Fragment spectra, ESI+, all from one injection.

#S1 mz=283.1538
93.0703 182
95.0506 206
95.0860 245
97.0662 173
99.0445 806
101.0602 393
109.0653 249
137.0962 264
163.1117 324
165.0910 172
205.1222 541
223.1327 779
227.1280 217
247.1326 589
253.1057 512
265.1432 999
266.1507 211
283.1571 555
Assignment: No annotation. Retention time: 184 s.

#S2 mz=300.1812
93.0703 232 C7H9+
95.0496 168 C6H7O+
95.0859 163 C7H11+
99.0445 504 C5H7O2+
101.0600 257 C5H9O2+
107.0495 273 C7H7O+
121.0650 170 C8H9O+
127.1118 759 C8H15O+
137.0959 215 C9H13O+
139.0753 174 C8H11O2+
174.1854 154
183.1015 409 C10H15O3+
205.1223 301 C13H17O2+
223.1327 630 C13H19O3+
247.1325 491 C15H19O3+
265.1431 999 C15H21O4+
266.1465 217
283.1530 486 C15H23O5+
Assignment: C15H26NO5+; most likely C15H22O5 as [M+NH4]+. No structure assigned. Retention time: 186 s.

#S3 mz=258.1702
85.0289 59 C4H5O2+
86.0605 478 C4H8NO+
87.0445 86 C4H7O2+
93.0703 77 C7H9+
95.0859 357 C7H11+
104.0709 353 C4H10NO2+
109.1014 160 C8H13+
113.0599 42 C6H9O2+
119.0857 134 C9H11+
137.0960 203 C9H13O+
154.1223 69 C9H16NO+
155.1065 999 C9H15O2+
156.1099 114
194.1536 37
222.1486 146 C13H20NO2+
240.1591 256 C13H22NO3+
241.1623 45
258.1694 135 C13H24NO4+ (precursor)
Assignment: C13H24NO4+; most likely C13H23NO4 as [M+H]+. No structure assigned. Retention time: 188 s.

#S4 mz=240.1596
84.0449 101 C4H6NO+
86.0606 161 C4H8NO+
87.0445 160 C4H7O2+
93.0702 37
95.0859 46 C7H11+
98.0604 59 C5H8NO+
99.0444 47 C5H7O2+
109.1015 66 C8H13+
119.0857 39
137.0960 63 C9H13O+
154.1225 721 C9H16NO+
155.1260 80
166.0861 116 C9H12NO2+
194.1537 310 C12H20NO+
195.1571 55
222.1486 999 C13H20NO2+
223.1518 164
240.1591 623 C13H22NO3+ (precursor)
Assignment: The ion is C13H22NO3+. Retention time: 188 s.

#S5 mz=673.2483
81.0340 27
137.0597 48 C8H9O2+
140.0468 24
151.0388 174 C8H7O3+
151.0772 23
155.0702 33
181.0494 999 C9H9O4+
182.0528 107
199.0599 43 C9H11O5+
313.0910 23
325.0914 32
343.1080 28
Assignment: The ion is C34H41O14+. Retention time: 188 s.

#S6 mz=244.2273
85.0289 7
87.0445 210 C4H7O2+
88.0478 10
90.0554 15 C3H8NO2+
93.0702 9 C7H9+
95.0859 45 C7H11+
109.1014 21 C8H13+
114.0914 8
119.0856 16 C9H11+
125.0960 7
132.1017 10 C6H14NO2+
137.0959 26
155.1064 131
156.1099 18
158.1901 189 C10H24N+
159.1934 22
189.1115 6
244.2267 999 C14H30NO2+ (precursor)
Assignment: The ion is C14H30NO2+. Retention time: 192 s.
Ranked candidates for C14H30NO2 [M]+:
- 0.30 3-carboxypropyl-dimethyl-octylazanium, CCCCCCCC[N+](C)(C)CCCC(=O)O
- 0.70 other

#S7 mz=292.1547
95.0859 88 C7H11+
99.0444 186 C5H7O2+
101.0601 69 C5H9O2+
107.0858 86 C8H11+
109.1015 74 C8H13+
123.0805 78 C8H11O+
125.0962 105 C8H13O+
133.1011 85 C10H13+
135.0804 101 C9H11O+
137.0961 84 C9H13O+
145.1012 69 C11H13+
147.1167 171 C11H15+
149.0597 84 C9H9O2+
149.0960 80 C10H13O+
274.1434 999 C16H20NO3+
275.1452 186
275.1971 73
292.1543 329 C16H22NO4+ (precursor)
Assignment: Ion formula probably C16H22NO4+. Retention time: 192 s.

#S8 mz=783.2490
79.0548 60 C6H7+
81.0341 99 C5H5O+
81.0712 43
83.0496 62 C5H7O+
91.0555 35
93.0712 34
95.0496 47 C6H7O+
95.0869 36
105.0702 54 C8H9+
107.0505 35
131.0871 35
181.0516 38
331.1218 28
365.0836 90 C15H18NaO9+
440.1505 33
441.1565 31 C15H30NaO13+
519.1559 31 C18H31O17+
783.2455 999 C37H44NaO17+ (precursor)
Assignment: C37H44NaO17+; most likely C37H44O17 as [M+Na]+. No structure assigned. Retention time: 194 s.
Ranked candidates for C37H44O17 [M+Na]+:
- 0.18 COc1cc(C(=O)OCC2OC(Oc3c(OC)cc(C4OCC5C(c6cc(OC)c(O)c(OC)c6)OCC45)cc3OC)C(O)C(O)C2O)cc(OC)c1O (in silico)
- 0.82 other

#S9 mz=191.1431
95.0859 33
105.0702 53 C8H9+
107.0858 110 C8H11+
109.1014 82 C8H13+
119.0856 61 C9H11+
121.1013 87 C9H13+
131.0856 35
133.0651 30
133.1012 999 C10H13+
134.1044 137
135.0804 35
135.1167 92 C10H15+
137.0960 175 C9H13O+
149.1324 127 C11H17+
161.0596 47
173.1323 79 C13H17+
175.1480 41
191.1429 113 C13H19O+ (precursor)
Assignment: The ion is C13H19O+. Retention time: 194 s.
Ranked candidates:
- 0.04 CC1=CC(=O)CC(C)(C)C1C=CC(C)O as [M+H-H2O]+
- 0.04 4-(2,6,6-Trimethylcyclohexa-1,3-dienyl)but-3-en-2-one, CC(=O)C=CC1=C(C)C=CCC1(C)C as [M+H]+
- 0.04 CC(=O)C=CC1C(C)=CCC(O)C1(C)C as [M+H-H2O]+
- 0.03 Megastigmatrienone, C=CC=CC1C(C)=CC(=O)CC1(C)C as [M+H]+
- 0.85 other

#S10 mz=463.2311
107.0494 999 C7H7O+
108.0527 78
131.0492 325 C9H7O+
133.0647 166 C9H9O+
145.0648 82 C10H9O+
147.0803 165 C10H11O+
159.0803 81 C11H11O+
171.0804 74 C12H11O+
173.0596 272 C11H9O2+
173.0984 141
187.1116 259 C13H15O+
189.1272 135 C13H17O+
197.0599 82 C13H9O2+
213.1272 108 C15H17O+
307.1692 254
349.1798 190 C23H25O3+
373.1794 79 C25H25O3+
463.2360 134 C25H35O8+ (precursor)
Assignment: Putatively 2-[1,7-bis(4-hydroxyphenyl)heptan-3-yloxy]-6-(hydroxymethyl)oxane-3,4,5-triol (C25H34O8, [M+H]+): OCC1OC(OC(CCCCc2ccc(O)cc2)CCc2ccc(O)cc2)C(O)C(O)C1O A positional isomer or stereoisomer could give the same spectrum. Retention time: 196 s.

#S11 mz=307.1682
91.0546 247 C7H7+
99.0444 38
107.0494 999 C7H7O+
108.0527 88
121.0649 65 C8H9O+
131.0491 796 C9H7O+
132.0524 88
133.0647 257 C9H9O+
147.0803 166 C10H11O+
159.0803 209 C11H11O+
173.0959 383 C12H13O+
174.0992 56
187.1116 335 C13H15O+
188.1149 55
189.1274 74 C13H17O+
213.1272 166 C15H17O+
214.1798 133
307.1686 264 C21H23O2+ (precursor)
Assignment: The ion is C21H23O2+. Retention time: 198 s.

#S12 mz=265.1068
99.0444 34
115.0544 29
117.0700 126 C9H9+
145.0646 437 C10H9O+
146.0678 58
147.0802 32
155.0598 34
173.0596 999 C11H9O2+
174.0629 138
187.0751 39
190.0622 260 C11H10O3+•
191.0662 41
203.0700 154 C12H11O3+
205.0857 788 C12H13O3+
206.0891 138
217.0857 502 C13H13O3+
218.0891 100
235.0959 69 C13H15O4+
Assignment: The ion is C14H17O5+. Retention time: 198 s.

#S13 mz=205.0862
91.0557 150
117.0701 431 C9H9+
119.0493 316 C8H7O+
121.0649 134 C8H9O+
137.0959 144
145.0647 999 C10H9O+
147.0440 414 C9H7O2+
147.0823 147
149.0960 650 C10H13O+
151.0755 215 C9H11O2+
155.0603 134
163.1116 359
164.0466 371 C9H8O3+•
173.0596 856 C11H9O2+
179.0701 502 C10H11O3+
190.0625 174 C11H10O3+•
192.0415 172
205.0891 221
Assignment: The ion is C12H13O3+. Retention time: 200 s.

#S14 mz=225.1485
81.0704 224 C6H9+
85.0653 726 C5H9O+
93.0703 229 C7H9+
99.0444 324 C5H7O2+
107.0858 440 C8H11+
109.0651 370 C7H9O+
109.1014 333 C8H13+
121.1012 235 C9H13+
123.0805 567 C8H11O+
125.0976 221
133.1012 236 C10H13+
149.0959 306 C10H13O+
151.1117 250 C10H15O+
155.1064 833 C9H15O2+
167.0701 229 C9H11O3+
180.1408 340
207.1378 465 C13H19O2+
225.1481 999 C13H21O3+ (precursor)
Assignment: The ion is C13H21O3+. Retention time: 200 s.

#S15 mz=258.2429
83.0497 16 C5H7O+
101.0600 132 C5H9O2+
102.0633 8
141.0909 11 C8H13O2+
146.1173 11 C7H16NO2+
158.1902 121 C10H24N+
159.1938 13
258.2425 999 C15H32NO2+ (precursor)
Assignment: C15H32NO2+; most likely C15H32NO2 as [M]+. No structure assigned. Retention time: 201 s.
Ranked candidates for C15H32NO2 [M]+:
- 0.20 CCCCCCCC[N+](C)(C)CCCCC(=O)O (in silico)
- 0.80 other

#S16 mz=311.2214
93.0703 287 C7H9+
99.0444 327 C5H7O2+
99.0807 304 C6H11O+
105.0702 422 C8H9+
107.0858 842 C8H11+
109.1014 388 C8H13+
123.0806 469 C8H11O+
125.0961 706 C8H13O+
127.1118 778 C8H15O+
133.1011 291 C10H13+
155.1065 495 C9H15O2+
165.1272 300 C11H17O+
175.1479 584 C13H19+
189.1271 430
193.1586 999 C13H21O+
211.1690 951 C13H23O2+
275.2000 439 C18H27O2+
293.2104 448 C18H29O3+
Assignment: The ion is C18H31O4+. Retention time: 204 s.

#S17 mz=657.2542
81.0340 33 C5H5O+
89.0602 23
107.0494 152 C7H7O+
131.0491 30 C9H7O+
133.0648 121 C9H9O+
140.0466 22
149.0597 89 C9H9O2+
155.0703 31
157.0647 70 C11H9O+
167.0700 21 C9H11O3+
173.0597 27 C11H9O2+
181.0493 999 C9H9O4+
182.0527 102
199.0626 39
283.0810 22 C13H15O7+
343.1021 29
Assignment: Level 3: related to the [M+H]+ ion of a known compound, O=C(CCc1ccc(O)cc1)CC(CCc1ccc(O)cc1)OC1OC(COC(=O)C=Cc2ccc(O)cc2)C(O)C(O)C1O, with +H2O2 (+34.0055 Da). 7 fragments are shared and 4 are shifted. That gives C34H40O13 ([M+H]+). Suggests two hydroxyls across a double bond. The formula is firmer than the structure. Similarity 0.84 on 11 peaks. Retention time: 204 s.

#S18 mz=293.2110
95.0859 227 C7H11+
99.0444 185 C5H7O2+
105.0701 239 C8H9+
107.0858 434 C8H11+
121.1012 203 C9H13+
123.0805 312 C8H11O+
125.0597 254 C7H9O2+
125.0961 246 C8H13O+
127.1117 425 C8H15O+
155.1065 268 C9H15O2+
163.1115 179 C11H15O+
175.1479 202 C13H19+
189.1272 195 C13H17O+
193.1586 266 C13H21O+
209.1170 999 C12H17O3+
211.0751 323
237.0906 218
277.1265 473
Assignment: The ion is C18H29O3+. Retention time: 205 s.

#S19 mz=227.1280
79.0548 90 C6H7+
81.0704 130 C6H9+
93.0703 172 C7H9+
95.0859 240 C7H11+
99.0444 84 C5H7O2+
107.0858 210 C8H11+
109.1014 160 C8H13+
119.0857 101 C9H11+
121.1014 155 C9H13+
125.0962 92 C8H13O+
135.1168 494 C10H15+
145.1011 248 C11H13+
163.1116 791 C11H15O+
164.1150 112
167.0702 105 C9H11O3+
181.1221 180 C11H17O2+
209.1533 96
227.1275 999 C12H19O4+ (precursor)
Assignment: The ion is C12H19O4+. Retention time: 206 s.

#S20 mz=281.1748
81.0705 134 C6H9+
99.0444 193 C5H7O2+
107.0494 720 C7H7O+
107.0859 138 C8H11+
109.0663 166
127.1118 999 C8H15O+
131.0855 156 C10H11+
135.0804 163 C9H11O+
149.0981 150
151.1116 172 C10H15O+
155.1065 575 C9H15O2+
159.0804 258
177.0909 580 C11H13O2+
195.1014 271 C11H15O3+
235.0937 178
245.1533 426 C16H21O2+
263.1684 290
281.1783 256
Assignment: The ion is C16H25O4+. Retention time: 206 s.

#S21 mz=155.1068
81.0704 78 C6H9+
85.0289 344 C4H5O2+
91.0547 100 C7H7+
93.0703 186 C7H9+
95.0495 106 C6H7O+
95.0859 999 C7H11+
96.0892 100
99.0444 82 C5H7O2+
99.0808 193 C6H11O+
109.1014 468 C8H13+
110.1047 50
113.0599 79 C6H9O2+
113.9639 150
119.0856 133 C9H11+
127.1118 133 C8H15O+
131.9743 74
137.0960 140 C9H13O+
155.1065 120 C9H15O2+ (precursor)
Assignment: The ion is C9H15O2+. May be an in-source fragment of S20. Retention time: 209 s.

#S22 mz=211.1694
81.0704 156 C6H9+
83.0861 135 C6H11+
93.0703 201 C7H9+
95.0859 224 C7H11+
99.0444 996 C5H7O2+
105.0338 171
105.0701 125 C8H9+
107.0857 253 C8H11+
119.0856 269
133.1012 480 C10H13+
135.1168 999 C10H15+
136.1201 127
141.0908 255 C8H13O2+
147.1167 125 C11H15+
149.0596 340
153.0908 139 C9H13O2+
175.1479 667 C13H19+
193.1585 172 C13H21O+
Assignment: C13H23O2+; most likely C13H22O2 as [M+H]+. No structure assigned. Retention time: 212 s.

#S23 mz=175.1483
81.0704 118 C6H9+
83.0860 26 C6H11+
91.0547 55 C7H7+
93.0703 55 C7H9+
95.0859 105 C7H11+
105.0702 171 C8H9+
106.0416 51
107.0858 68 C8H11+
117.0388 39
119.0856 453 C9H11+
120.0888 52
131.0856 34 C10H11+
133.1011 593 C10H13+
134.1044 64
143.0722 40
147.1167 109 C11H15+
149.0597 38
175.1480 999 C13H19+ (precursor)
Assignment: The ion is C13H19+. Retention time: 213 s.
Ranked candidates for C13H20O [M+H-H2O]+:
- 0.12 2,5,5-trimethyl-1,3,6,7-tetrahydronaphthalen-2-ol, CC1(O)CC=C2C(=CCCC2(C)C)C1
- 0.03 CC1=CC2=CC(O)CC(C)(C)C2CC1 (in silico)
- 0.85 other

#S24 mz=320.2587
81.0703 11
91.0547 436 C7H7+
92.0580 34
93.0703 10
95.0494 11
95.0859 13
99.0445 14
105.0703 11
107.0858 13
109.0652 13
121.1010 9
125.0963 9
135.0805 11
145.1010 9
146.9816 16
228.1955 248 C13H26NO2+
229.1987 43
320.2580 999 C20H34NO2+ (precursor)
Assignment: C20H34NO2+; most likely C20H34NO2 as [M]+. No structure assigned. Retention time: 216 s.
Ranked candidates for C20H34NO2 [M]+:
- 0.21 C[N+](C)(CCCCCCCCCCC(=O)O)Cc1ccccc1 (in silico)
- 0.79 other

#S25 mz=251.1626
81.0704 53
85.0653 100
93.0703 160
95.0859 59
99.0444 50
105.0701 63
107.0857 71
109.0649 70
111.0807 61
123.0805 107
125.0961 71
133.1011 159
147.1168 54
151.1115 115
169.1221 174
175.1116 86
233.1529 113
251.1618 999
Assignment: No annotation. Retention time: 217 s.

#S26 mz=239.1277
95.0495 50 C6H7O+
95.0859 23
105.0338 999 C7H5O+
106.0371 92
109.0649 21
123.0803 26
153.0906 24
163.0752 982 C10H11O2+
164.0786 132
239.1260 23 C13H19O4+ (precursor)
Assignment: C13H19O4+; most likely C13H18O4 as [M+H]+. No structure assigned. Retention time: 218 s.

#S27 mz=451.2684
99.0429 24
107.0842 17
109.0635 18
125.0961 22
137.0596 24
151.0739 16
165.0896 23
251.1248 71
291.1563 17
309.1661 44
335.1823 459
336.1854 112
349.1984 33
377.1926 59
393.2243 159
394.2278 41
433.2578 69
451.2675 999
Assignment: Unknown. Retention time: 219 s.

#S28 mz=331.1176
81.0704 135 C6H9+
85.0652 82 C5H9O+
91.0545 68 C7H7+
93.0703 76 C7H9+
95.0860 174 C7H11+
97.0652 90 C6H9O+
109.1015 68 C8H13+
127.0755 93 C7H11O2+
137.0597 477 C8H9O2+
149.0597 143 C9H9O2+
158.1902 97
167.0702 514 C9H11O3+
183.0803 88 C13H11O+
211.0752 118 C14H11O2+
270.2787 199
271.0960 79 C16H15O4+
288.0985 150 C16H16O5+•
331.1171 999 C18H19O6+ (precursor)
Assignment: The ion is C18H19O6+. Retention time: 223 s.

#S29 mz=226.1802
81.0704 297 C6H9+
83.0861 256 C6H11+
93.0703 197 C7H9+
95.0859 284 C7H11+
97.1016 329 C7H13+
107.0858 323 C8H11+
109.1014 436 C8H13+
121.1013 207 C9H13+
123.0805 169 C8H11O+
125.0962 383 C8H13O+
151.1118 178 C10H15O+
163.1479 344 C12H19+
167.0701 342
177.0546 153
180.1745 605 C12H22N+
189.1120 176
209.1535 236 C13H21O2+
226.1799 999 C13H24NO2+ (precursor)
Assignment: The ion is C13H24NO2+. Retention time: 226 s.

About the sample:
Source given for the study: drinking fountain
Acquired on: Q Exactive
Preparation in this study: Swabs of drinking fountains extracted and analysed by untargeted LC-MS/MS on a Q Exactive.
Sample: setting: public drinking fountain; material: drinking fountain swab
Project: Wide MS Course Human Habitat Group 5
